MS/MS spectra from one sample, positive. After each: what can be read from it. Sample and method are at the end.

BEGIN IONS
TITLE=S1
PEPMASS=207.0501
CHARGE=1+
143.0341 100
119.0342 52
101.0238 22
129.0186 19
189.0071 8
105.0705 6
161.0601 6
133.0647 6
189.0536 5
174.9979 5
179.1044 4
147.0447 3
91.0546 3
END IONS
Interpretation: Likely formula C7H10O7 ([M+H]+, ion C7H11O7+). Retention 5.1 min.
Structure candidates for C7H10O7 [M+H]+, most likely first: Homocitric acid, O=C(O)CCC(O)(CC(=O)O)C(=O)O (0.17); 2-hydroxy-2-(2-methoxy-2-oxoethyl)butanedioic acid, COC(=O)CC(O)(CC(=O)O)C(=O)O (0.08); 3-Hydroxy-3-(methoxycarbonyl)pentanedioic acid, COC(=O)C(O)(CC(=O)O)CC(=O)O (0.04); 3-(carboxymethyl)-3-hydroxypentanedioic acid, O=C(O)CC(O)(CC(=O)O)CC(=O)O (0.04); 2-methylcitrate, CC(C(=O)O)C(O)(CC(=O)O)C(=O)O (0.03); something else (0.64)

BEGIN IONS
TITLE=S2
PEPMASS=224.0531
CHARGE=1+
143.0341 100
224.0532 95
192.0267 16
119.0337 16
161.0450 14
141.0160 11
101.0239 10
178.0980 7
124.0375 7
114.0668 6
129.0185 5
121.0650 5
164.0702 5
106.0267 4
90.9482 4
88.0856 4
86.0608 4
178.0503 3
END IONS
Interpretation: The ion is C8H11NNaO5+. Another ion of the same compound would help confirm this. Retention 5.1 min.

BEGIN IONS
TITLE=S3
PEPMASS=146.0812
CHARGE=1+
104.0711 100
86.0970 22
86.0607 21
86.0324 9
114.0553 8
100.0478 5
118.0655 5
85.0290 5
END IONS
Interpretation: Likely formula C6H11NO3 ([M+H]+, ion C6H12NO3+). Class: Carboxylic acids and derivatives. Retention 5.0 min.

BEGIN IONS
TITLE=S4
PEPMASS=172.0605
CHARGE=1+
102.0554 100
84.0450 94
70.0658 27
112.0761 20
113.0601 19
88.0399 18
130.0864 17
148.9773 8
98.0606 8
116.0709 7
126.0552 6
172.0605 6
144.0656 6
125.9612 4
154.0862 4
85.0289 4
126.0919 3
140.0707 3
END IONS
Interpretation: The ion is C7H10NO4+. Retention 5.0 min.
Structure candidates, most likely first: N-acetyl-dl-glutamic acid, CC(=O)NC(CCC(=O)O)C(=O)O as [M+H-H2O]+ (0.07); CC(=O)C(=O)NC(C(=O)O)C(C)O as [M+H-H2O]+ (in silico) (0.06); 2-(ethynylamino)pentanedioic acid, C#CNC(CCC(=O)O)C(=O)O as [M+H]+ (0.06); 1-oxaldehydoylpyrrolidine-2-carboxylic acid, O=CC(=O)N1CCCC1C(=O)O as [M+H]+ (0.04); something else (0.77)

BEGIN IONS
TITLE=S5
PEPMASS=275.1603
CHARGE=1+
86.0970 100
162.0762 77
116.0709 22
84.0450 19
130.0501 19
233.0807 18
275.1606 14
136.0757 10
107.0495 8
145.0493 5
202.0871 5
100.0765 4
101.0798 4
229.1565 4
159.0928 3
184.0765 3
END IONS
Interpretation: Likely formula C12H22N2O5 ([M+H]+, ion C12H23N2O5+). Class: Carboxylic acids and derivatives. Retention 5.2 min.

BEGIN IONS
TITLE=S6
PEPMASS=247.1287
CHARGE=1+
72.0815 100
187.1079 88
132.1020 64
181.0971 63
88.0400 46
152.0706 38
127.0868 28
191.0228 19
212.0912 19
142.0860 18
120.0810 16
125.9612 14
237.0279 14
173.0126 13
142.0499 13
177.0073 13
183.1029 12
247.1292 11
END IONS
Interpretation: Likely formula C10H18N2O5 ([M+H]+, ion C10H19N2O5+). Retention 5.2 min.
Structure candidates for C10H18N2O5 [M+H]+, most likely first: COC(=O)C(NC(=O)C(N)CC(=O)O)C(C)C (0.18); CCCC(NC(=O)C(N)CC(=O)O)C(=O)OC (0.03); something else (0.79)

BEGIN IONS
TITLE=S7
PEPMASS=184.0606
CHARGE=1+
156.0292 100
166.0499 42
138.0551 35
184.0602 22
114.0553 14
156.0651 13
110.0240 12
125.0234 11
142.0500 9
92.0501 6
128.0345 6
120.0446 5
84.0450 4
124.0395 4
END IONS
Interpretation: The ion is C8H10NO4+. Retention 5.0 min.

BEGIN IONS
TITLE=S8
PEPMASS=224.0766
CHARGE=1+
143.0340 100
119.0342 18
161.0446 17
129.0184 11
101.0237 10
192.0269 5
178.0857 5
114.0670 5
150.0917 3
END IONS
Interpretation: Likely formula C7H10O7 ([M+NH4]+, ion C7H14NO7+). Class: Carboxylic acids and derivatives. Retention 5.0 min.
Structure candidates for C7H10O7 [M+NH4]+, most likely first: 3-Hydroxy-3-(methoxycarbonyl)pentanedioic acid, COC(=O)C(O)(CC(=O)O)CC(=O)O (0.11); 2-hydroxy-2-(2-methoxy-2-oxoethyl)butanedioic acid, COC(=O)CC(O)(CC(=O)O)C(=O)O (0.08); something else (0.81)

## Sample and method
Study organism: Streptomyces
Acquired on: Q Exactive
Genotype: wild type
Extract: methanol
Dataset: Comparative genomics metabolomics analysis of Streptomyces species
